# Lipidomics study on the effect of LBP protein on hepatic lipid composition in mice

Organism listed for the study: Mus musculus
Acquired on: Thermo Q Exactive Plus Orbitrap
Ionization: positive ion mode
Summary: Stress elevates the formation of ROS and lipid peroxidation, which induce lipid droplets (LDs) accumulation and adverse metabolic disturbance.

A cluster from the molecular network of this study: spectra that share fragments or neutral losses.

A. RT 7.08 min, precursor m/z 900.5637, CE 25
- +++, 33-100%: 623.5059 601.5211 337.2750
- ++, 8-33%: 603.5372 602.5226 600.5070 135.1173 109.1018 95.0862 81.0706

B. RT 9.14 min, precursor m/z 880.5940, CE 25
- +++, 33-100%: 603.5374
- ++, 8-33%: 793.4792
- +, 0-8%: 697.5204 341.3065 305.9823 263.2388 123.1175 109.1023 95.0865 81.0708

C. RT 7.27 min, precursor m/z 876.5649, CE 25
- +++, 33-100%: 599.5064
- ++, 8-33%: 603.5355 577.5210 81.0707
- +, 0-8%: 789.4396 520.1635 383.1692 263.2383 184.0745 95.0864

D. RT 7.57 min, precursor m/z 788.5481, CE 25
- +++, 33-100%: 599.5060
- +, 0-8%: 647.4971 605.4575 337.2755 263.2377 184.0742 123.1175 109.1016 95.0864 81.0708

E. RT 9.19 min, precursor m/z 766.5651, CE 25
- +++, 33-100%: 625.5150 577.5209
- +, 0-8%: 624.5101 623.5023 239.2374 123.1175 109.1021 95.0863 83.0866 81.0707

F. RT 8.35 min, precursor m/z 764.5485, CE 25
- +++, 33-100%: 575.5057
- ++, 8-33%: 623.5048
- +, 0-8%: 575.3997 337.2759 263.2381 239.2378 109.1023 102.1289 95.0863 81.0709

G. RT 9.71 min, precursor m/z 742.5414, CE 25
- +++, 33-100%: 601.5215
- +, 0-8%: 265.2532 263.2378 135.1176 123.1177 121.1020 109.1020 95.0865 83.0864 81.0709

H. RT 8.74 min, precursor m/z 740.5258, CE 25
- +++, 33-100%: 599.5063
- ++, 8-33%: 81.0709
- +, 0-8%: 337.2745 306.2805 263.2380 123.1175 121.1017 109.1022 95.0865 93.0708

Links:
E - F: 2.0165 (+H2)
D - F: 23.9996 (+C2)
D - H: 48.0224 (+CH4O2)
C - D: 88.0167 (+C3H4O3)
G - H: 2.0157 (+H2)
B - C: 4.0292 (+H4)
A - C: 23.9988 (+C2)

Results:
E: phosphatidylglycerol (or its isomer BMP); PG 34:1; C40H77O10P; [M+NH4]+.
F: [M+NH4]+ of PG 34:2, C40H75O10P (rule-based lipid annotation).
D: PG 36:4, C42H75O10P, [M+NH4]+; phosphatidylglycerol (or its isomer BMP) by its class-specific fragments.
H: Fragments are those of a phosphatidylethanolamine. Mass fits PE 36:4, C41H74NO8P, as [M+H]+. Only the total of carbons and double bonds is known.
C: [M+NH4]+ of PI 36:4, C45H79O13P (rule-based lipid annotation). Only the total of carbons and double bonds is known.
G: PE 36:3, C41H76NO8P, [M+H]+; phosphatidylethanolamine by its class-specific fragments. Sum composition; the individual chains are not resolved.
B: [M+NH4]+ of PI 36:2, C45H83O13P (rule-based lipid annotation).
A: Level 3: PI 38:6 | C47H79O13P | [M+NH4]+.
